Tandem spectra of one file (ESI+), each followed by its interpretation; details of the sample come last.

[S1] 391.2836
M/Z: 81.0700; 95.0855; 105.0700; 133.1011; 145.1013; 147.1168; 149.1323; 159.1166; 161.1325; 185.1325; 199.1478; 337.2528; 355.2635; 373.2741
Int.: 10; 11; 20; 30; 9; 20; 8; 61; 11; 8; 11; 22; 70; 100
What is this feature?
Ion formula C24H39O4+; adduct and structure open. Likely class: Steroids and steroid derivatives. RT 312 s.
Peak assignments: 373.2741 C24H37O3+ (H2O lost); 355.2635 C24H35O2+ (2 H2O lost); 337.2528 C24H33O+ (3 H2O lost); 199.1478 C15H19+; 185.1325 C14H17+; 161.1325 C12H17+; 159.1166 C12H15+; 149.1323 C11H17+; 147.1168 C11H15+; 145.1013 C11H13+; 133.1011 C10H13+; 105.0700 C8H9+; 95.0855 C7H11+; 81.0700 C6H9+

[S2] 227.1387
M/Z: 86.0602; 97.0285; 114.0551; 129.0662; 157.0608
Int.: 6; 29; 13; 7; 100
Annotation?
C11H19N2O3+; most likely C11H18N2O3 as [M+H]+. No structure assigned. Likely class: Azolidines. RT 334 s.
Structure candidates for C11H18N2O3 [M+H]+, most likely first: pentobarbital, CCCC(C)C1(CC)C(=O)NC(=O)NC1=O 30%; 5-ethyl-5-pentan-3-yl-1,3-diazinane-2,4,6-trione, CCC(CC)C1(CC)C(=O)NC(=O)NC1=O 6%; Amobarbital, CCC1(CCC(C)C)C(=O)N=C(O)NC1=O 6%; 5-ethyl-1-pentan-2-yl-1,3-diazinane-2,4,6-trione, CCCC(C)N1C(=O)NC(=O)C(CC)C1=O 5%; something else 53%
Peak assignments: 157.0608 C6H9N2O3+ (C5H10 lost); 129.0662 C5H9N2O2+ (C6H10O lost); 114.0551 C5H8NO2+; 97.0285 C5H5O2+; 86.0602 C4H8NO+

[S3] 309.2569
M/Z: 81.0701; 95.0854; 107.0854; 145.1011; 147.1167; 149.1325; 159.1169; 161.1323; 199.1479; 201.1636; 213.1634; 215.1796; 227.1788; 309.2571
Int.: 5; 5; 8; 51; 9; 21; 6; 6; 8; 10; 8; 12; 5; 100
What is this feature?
Ion formula C23H33+; adduct and structure open. May be an in-source fragment. RT 325 s.
Peak assignments: 309.2571 C23H33+ precursor; 227.1788 C17H23+ (C6H10 lost); 215.1796 C16H23+ (C7H10 lost); 213.1634 C16H21+ (C7H12 lost); 201.1636 C15H21+; 199.1479 C15H19+; 161.1323 C12H17+; 159.1169 C12H15+; 149.1325 C11H17+; 147.1167 C11H15+; 145.1011 C11H13+; 107.0854 C8H11+; 95.0854 C7H11+; 81.0701 C6H9+

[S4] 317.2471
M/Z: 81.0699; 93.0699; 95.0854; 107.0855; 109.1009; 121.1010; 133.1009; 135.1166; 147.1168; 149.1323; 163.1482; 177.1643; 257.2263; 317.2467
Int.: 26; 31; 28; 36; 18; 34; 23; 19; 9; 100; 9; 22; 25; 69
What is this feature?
Ion formula C21H33O2+; adduct and structure open. RT 317 s.
Peak assignments: 317.2467 C21H33O2+ precursor; 257.2263 C19H29+ (C2H4O2 lost); 177.1643 C13H21+; 163.1482 C12H19+; 149.1323 C11H17+; 147.1168 C11H15+; 135.1166 C10H15+; 133.1009 C10H13+; 121.1010 C9H13+; 109.1009 C8H13+; 107.0855 C8H11+; 95.0854 C7H11+; 93.0699 C7H9+; 81.0699 C6H9+

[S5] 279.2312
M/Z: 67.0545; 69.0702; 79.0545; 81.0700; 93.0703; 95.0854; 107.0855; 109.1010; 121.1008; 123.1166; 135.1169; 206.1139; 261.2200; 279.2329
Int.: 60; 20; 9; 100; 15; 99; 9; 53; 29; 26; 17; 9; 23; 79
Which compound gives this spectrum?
Ion formula C18H31O2+; adduct and structure open. Likely class: Fatty Acyls. RT 319 s.
Peak assignments: 279.2329 C18H31O2+ precursor; 261.2200 C18H29O+ (H2O lost); 135.1169 C10H15+; 123.1166 C9H15+; 121.1008 C9H13+; 109.1010 C8H13+; 107.0855 C8H11+; 95.0854 C7H11+; 93.0703 C7H9+; 81.0700 C6H9+; 79.0545 C6H7+; 69.0702 C5H9+; 67.0545 C5H7+

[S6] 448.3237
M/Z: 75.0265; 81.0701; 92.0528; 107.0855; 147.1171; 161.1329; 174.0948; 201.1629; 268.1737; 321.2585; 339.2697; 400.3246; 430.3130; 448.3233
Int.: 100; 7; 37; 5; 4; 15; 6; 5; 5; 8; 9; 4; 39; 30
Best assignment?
Ion formula probably C27H46NO2S+. RT 319 s.
Structure candidates for C27H47NO3S [M+H-H2O]+, most likely first: CSCCNC(=O)CCC(C)C1CCC2C3C(O)CC4CC(O)CCC4(C)C3CCC12C 41%; CSCCNC(=O)CCC(C)C1CCC2C3CCC4CC(O)CCC4(C)C3CC(O)C12C 5%; something else 54%
Peak assignments: 448.3233 C27H46NO2S+ precursor; 430.3130 C27H44NOS+ (H2O lost); 339.2697 C24H35O+; 321.2585 C24H33+; 268.1737 C15H26NOS+; 201.1629 C15H21+; 174.0948 C8H16NOS+; 161.1329 C12H17+; 147.1171 C11H15+; 107.0855 C8H11+; 92.0528 C3H10NS+; 81.0701 C6H9+; 75.0265 C3H7S+

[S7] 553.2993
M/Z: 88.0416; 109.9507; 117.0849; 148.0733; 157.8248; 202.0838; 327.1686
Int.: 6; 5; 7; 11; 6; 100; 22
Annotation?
Unassigned. RT 318 s.

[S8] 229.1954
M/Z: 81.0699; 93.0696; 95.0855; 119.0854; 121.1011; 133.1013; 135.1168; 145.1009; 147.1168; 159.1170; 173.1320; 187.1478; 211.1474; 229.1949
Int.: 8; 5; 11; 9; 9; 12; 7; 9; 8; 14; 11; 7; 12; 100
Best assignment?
Ion formula C17H25+; adduct and structure open. RT 309 s.
Peak assignments: 229.1949 C17H25+ precursor; 187.1478 C14H19+ (C3H6 lost); 173.1320 C13H17+ (C4H8 lost); 159.1170 C12H15+ (C5H10 lost); 147.1168 C11H15+ (C6H10 lost); 145.1009 C11H13+ (C6H12 lost); 135.1168 C10H15+ (C7H10 lost); 133.1013 C10H13+ (C7H12 lost); 121.1011 C9H13+; 119.0854 C9H11+; 95.0855 C7H11+; 93.0696 C7H9+; 81.0699 C6H9+

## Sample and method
Species: Rattus
Instrument: Q Exactive
Preparation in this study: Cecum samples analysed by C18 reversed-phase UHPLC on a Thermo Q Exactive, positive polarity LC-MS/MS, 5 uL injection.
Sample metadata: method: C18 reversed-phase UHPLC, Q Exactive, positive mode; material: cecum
Title: SEED - Rat Cecum
Tags: SEED, CMI, rat, cecum
